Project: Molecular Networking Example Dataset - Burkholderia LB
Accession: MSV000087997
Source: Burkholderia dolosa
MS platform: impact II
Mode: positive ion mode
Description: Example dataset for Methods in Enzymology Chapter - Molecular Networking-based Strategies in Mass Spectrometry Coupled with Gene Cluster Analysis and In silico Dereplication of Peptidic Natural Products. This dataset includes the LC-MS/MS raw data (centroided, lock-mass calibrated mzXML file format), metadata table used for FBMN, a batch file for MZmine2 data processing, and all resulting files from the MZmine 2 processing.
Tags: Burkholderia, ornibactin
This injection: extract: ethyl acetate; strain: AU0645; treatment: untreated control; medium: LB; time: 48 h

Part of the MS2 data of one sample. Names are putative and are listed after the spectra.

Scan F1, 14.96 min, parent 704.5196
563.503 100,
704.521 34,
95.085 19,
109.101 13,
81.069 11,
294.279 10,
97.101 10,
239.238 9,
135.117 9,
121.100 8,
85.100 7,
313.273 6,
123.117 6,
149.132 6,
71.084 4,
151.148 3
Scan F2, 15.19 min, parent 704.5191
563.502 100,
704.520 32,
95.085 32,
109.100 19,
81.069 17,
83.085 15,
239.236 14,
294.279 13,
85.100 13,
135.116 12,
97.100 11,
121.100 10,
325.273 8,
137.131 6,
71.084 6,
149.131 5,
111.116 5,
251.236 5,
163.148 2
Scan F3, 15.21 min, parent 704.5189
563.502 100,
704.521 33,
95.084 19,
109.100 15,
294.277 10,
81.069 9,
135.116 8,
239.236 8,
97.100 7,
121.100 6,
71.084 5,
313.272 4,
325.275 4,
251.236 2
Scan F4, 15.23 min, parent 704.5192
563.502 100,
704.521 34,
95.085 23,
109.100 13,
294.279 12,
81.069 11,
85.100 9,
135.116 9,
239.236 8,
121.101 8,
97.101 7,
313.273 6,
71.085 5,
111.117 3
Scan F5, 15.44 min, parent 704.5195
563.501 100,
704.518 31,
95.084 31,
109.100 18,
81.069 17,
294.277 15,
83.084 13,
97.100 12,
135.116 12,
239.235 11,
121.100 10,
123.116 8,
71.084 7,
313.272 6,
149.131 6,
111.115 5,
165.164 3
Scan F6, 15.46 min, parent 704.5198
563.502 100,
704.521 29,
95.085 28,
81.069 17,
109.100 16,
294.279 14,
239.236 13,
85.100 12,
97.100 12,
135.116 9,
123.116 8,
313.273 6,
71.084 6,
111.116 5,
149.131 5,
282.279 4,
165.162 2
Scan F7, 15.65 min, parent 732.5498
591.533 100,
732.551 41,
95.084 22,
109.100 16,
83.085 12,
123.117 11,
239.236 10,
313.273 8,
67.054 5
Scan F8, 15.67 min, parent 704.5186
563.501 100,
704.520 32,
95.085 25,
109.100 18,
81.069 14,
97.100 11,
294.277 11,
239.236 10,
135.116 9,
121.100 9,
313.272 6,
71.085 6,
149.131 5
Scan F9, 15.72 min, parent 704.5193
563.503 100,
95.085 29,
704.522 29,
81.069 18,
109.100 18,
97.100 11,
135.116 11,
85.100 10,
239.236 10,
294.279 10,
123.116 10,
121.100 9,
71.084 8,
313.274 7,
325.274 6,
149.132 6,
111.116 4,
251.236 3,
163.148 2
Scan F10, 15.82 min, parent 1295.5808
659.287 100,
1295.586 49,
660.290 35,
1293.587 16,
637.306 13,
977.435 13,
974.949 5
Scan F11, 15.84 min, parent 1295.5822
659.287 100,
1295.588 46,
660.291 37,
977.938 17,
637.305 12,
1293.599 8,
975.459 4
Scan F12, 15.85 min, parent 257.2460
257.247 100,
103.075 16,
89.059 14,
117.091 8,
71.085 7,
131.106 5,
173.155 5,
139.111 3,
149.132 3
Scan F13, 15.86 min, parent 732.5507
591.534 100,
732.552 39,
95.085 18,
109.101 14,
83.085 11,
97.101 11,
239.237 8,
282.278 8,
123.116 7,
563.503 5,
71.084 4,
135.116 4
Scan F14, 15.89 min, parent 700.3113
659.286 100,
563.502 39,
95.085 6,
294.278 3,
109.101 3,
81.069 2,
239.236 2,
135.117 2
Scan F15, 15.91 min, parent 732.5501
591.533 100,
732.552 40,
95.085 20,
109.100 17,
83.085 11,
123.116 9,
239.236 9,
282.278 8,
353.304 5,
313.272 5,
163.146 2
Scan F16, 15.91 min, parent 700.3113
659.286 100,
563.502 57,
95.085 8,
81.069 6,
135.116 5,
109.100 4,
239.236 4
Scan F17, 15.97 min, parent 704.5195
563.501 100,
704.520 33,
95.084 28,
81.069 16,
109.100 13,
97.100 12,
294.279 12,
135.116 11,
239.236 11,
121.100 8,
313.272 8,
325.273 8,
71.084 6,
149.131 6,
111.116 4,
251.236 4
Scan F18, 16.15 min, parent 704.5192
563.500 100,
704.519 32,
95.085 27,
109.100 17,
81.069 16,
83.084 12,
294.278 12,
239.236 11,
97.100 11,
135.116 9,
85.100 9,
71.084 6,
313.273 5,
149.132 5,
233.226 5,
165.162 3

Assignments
F1 (704.5196): phosphatidylethanolamine; PE 33:1; C38H74NO8P; [M+H]+.
Peaks: 71.084 = C5H11+; 81.069 = C6H9+; 85.100 = C6H13+; 95.085 = C7H11+; 97.101 = C7H13+; 109.101 = C8H13+; 121.100 = C9H13+; 123.117 = C9H15+; 135.117 = C10H15+; 149.132 = C11H17+; 239.238 = C16H31O+; 294.279 = C19H36NO+; 313.273 = C19H37O3+; 563.503 = C36H67O4+; 704.521 = C38H75NO8P+ (precursor)
F2 (704.5191): Fragments are those of a phosphatidylethanolamine. Mass fits PE 33:1, C38H74NO8P, as [M+H]+. Only the total of carbons and double bonds is known.
Peaks: 71.084 = C5H11+; 81.069 = C6H9+; 83.085 = C6H11+; 85.100 = C6H13+; 95.085 = C7H11+; 97.100 = C7H13+; 109.100 = C8H13+; 111.116 = C8H15+; 121.100 = C9H13+; 135.116 = C10H15+; 137.131 = C10H17+; 149.131 = C11H17+; 239.236 = C16H31O+; 251.236 = C17H31O+; 294.279 = C19H36NO+; 325.273 = C20H37O3+; 563.502 = C36H67O4+; 704.520 = C38H75NO8P+ (precursor)
F3 (704.5189): phosphatidylethanolamine; PE 33:1; C38H74NO8P; [M+H]+. Sum composition; the individual chains are not resolved.
Peaks: 71.084 = C5H11+; 81.069 = C6H9+; 95.084 = C7H11+; 97.100 = C7H13+; 109.100 = C8H13+; 121.100 = C9H13+; 135.116 = C10H15+; 239.236 = C16H31O+; 294.277 = C19H36NO+; 313.272 = C19H37O3+; 325.275 = C20H37O3+; 563.502 = C36H67O4+; 704.521 = C38H75NO8P+ (precursor)
F4 (704.5192): Level 3: PE 33:1 | C38H74NO8P | [M+H]+. Only the total of carbons and double bonds is known.
Peaks: 71.085 = C5H11+; 81.069 = C6H9+; 85.100 = C6H13+; 95.085 = C7H11+; 97.101 = C7H13+; 109.100 = C8H13+; 121.101 = C9H13+; 135.116 = C10H15+; 239.236 = C16H31O+; 294.279 = C19H36NO+; 313.273 = C19H37O3+; 563.502 = C36H67O4+; 704.521 = C38H75NO8P+ (precursor)
F5 (704.5195): PE 33:1, C38H74NO8P, [M+H]+; phosphatidylethanolamine by its class-specific fragments.
Peaks: 71.084 = C5H11+; 81.069 = C6H9+; 83.084 = C6H11+; 95.084 = C7H11+; 97.100 = C7H13+; 109.100 = C8H13+; 111.115 = C8H15+; 121.100 = C9H13+; 123.116 = C9H15+; 135.116 = C10H15+; 149.131 = C11H17+; 239.235 = C16H31O+; 294.277 = C19H36NO+; 313.272 = C19H37O3+; 563.501 = C36H67O4+; 704.518 = C38H75NO8P+ (precursor)
F6 (704.5198): PE 33:1, C38H74NO8P, [M+H]+; phosphatidylethanolamine by its class-specific fragments. Only the total of carbons and double bonds is known.
Peaks: 71.084 = C5H11+; 81.069 = C6H9+; 85.100 = C6H13+; 95.085 = C7H11+; 97.100 = C7H13+; 109.100 = C8H13+; 111.116 = C8H15+; 123.116 = C9H15+; 135.116 = C10H15+; 149.131 = C11H17+; 239.236 = C16H31O+; 294.279 = C19H36NO+; 313.273 = C19H37O3+; 563.502 = C36H67O4+; 704.521 = C38H75NO8P+ (precursor)
F7 (732.5498): phosphatidylethanolamine; PE 35:1; C40H78NO8P; [M+H]+. Only the total of carbons and double bonds is known.
Peaks: 67.054 = C5H7+; 83.085 = C6H11+; 95.084 = C7H11+; 109.100 = C8H13+; 123.117 = C9H15+; 239.236 = C16H31O+; 313.273 = C19H37O3+; 591.533 = C38H71O4+; 732.551 = C40H79NO8P+ (precursor)
F8 (704.5186): Fragments are those of a phosphatidylethanolamine. Mass fits PE 33:1, C38H74NO8P, as [M+H]+.
Peaks: 71.085 = C5H11+; 81.069 = C6H9+; 95.085 = C7H11+; 97.100 = C7H13+; 109.100 = C8H13+; 121.100 = C9H13+; 135.116 = C10H15+; 149.131 = C11H17+; 239.236 = C16H31O+; 294.277 = C19H36NO+; 313.272 = C19H37O3+; 563.501 = C36H67O4+; 704.520 = C38H75NO8P+ (precursor)
F9 (704.5193): [M+H]+ of PE 33:1, C38H74NO8P (rule-based lipid annotation). Sum composition; the individual chains are not resolved.
Peaks: 71.084 = C5H11+; 81.069 = C6H9+; 85.100 = C6H13+; 95.085 = C7H11+; 97.100 = C7H13+; 109.100 = C8H13+; 121.100 = C9H13+; 123.116 = C9H15+; 135.116 = C10H15+; 149.132 = C11H17+; 239.236 = C16H31O+; 294.279 = C19H36NO+; 313.274 = C19H37O3+; 325.274 = C20H37O3+; 563.503 = C36H67O4+; 704.522 = C38H75NO8P+ (precursor)
F10 (1295.5808): No annotation.
F11 (1295.5822): Not annotated.
F12 (257.2460): Composition C16H33O2+; not identified further. May be an in-source fragment. (p = 1.00).
Peaks: 71.085 = C5H11+; 103.075 = C5H11O2+; 117.091 = C6H13O2+; 131.106 = C7H15O2+; 139.111 = C9H15O+; 173.155 = C10H21O2+ (C6H12 lost); 257.247 = C16H33O2+ (precursor)
F13 (732.5507): PE 35:1, C40H78NO8P, [M+H]+; phosphatidylethanolamine by its class-specific fragments.
Peaks: 71.084 = C5H11+; 83.085 = C6H11+; 95.085 = C7H11+; 97.101 = C7H13+; 109.101 = C8H13+; 123.116 = C9H15+; 135.116 = C10H15+; 239.237 = C16H31O+; 282.278 = C18H36NO+; 563.503 = C36H67O4+; 591.534 = C38H71O4+; 732.552 = C40H79NO8P+ (precursor)
F14 (700.3113): No confident match or formula.
F15 (732.5501): phosphatidylethanolamine; PE 35:1; C40H78NO8P; [M+H]+. Only the total of carbons and double bonds is known.
Peaks: 83.085 = C6H11+; 95.085 = C7H11+; 109.100 = C8H13+; 123.116 = C9H15+; 239.236 = C16H31O+; 282.278 = C18H36NO+; 313.272 = C19H37O3+; 353.304 = C22H41O3+; 591.533 = C38H71O4+; 732.552 = C40H79NO8P+ (precursor)
F16 (700.3113): Not annotated.
F17 (704.5195): [M+H]+ of PE 33:1, C38H74NO8P (rule-based lipid annotation).
Peaks: 71.084 = C5H11+; 81.069 = C6H9+; 95.084 = C7H11+; 97.100 = C7H13+; 109.100 = C8H13+; 111.116 = C8H15+; 121.100 = C9H13+; 135.116 = C10H15+; 149.131 = C11H17+; 239.236 = C16H31O+; 294.279 = C19H36NO+; 313.272 = C19H37O3+; 325.273 = C20H37O3+; 563.501 = C36H67O4+; 704.520 = C38H75NO8P+ (precursor)
F18 (704.5192): PE 33:1, C38H74NO8P, [M+H]+; phosphatidylethanolamine by its class-specific fragments. Sum composition; the individual chains are not resolved.
Peaks: 71.084 = C5H11+; 81.069 = C6H9+; 83.084 = C6H11+; 85.100 = C6H13+; 95.085 = C7H11+; 97.100 = C7H13+; 109.100 = C8H13+; 135.116 = C10H15+; 149.132 = C11H17+; 233.226 = C17H29+; 239.236 = C16H31O+; 294.278 = C19H36NO+; 313.273 = C19H37O3+; 563.500 = C36H67O4+; 704.519 = C38H75NO8P+ (precursor)
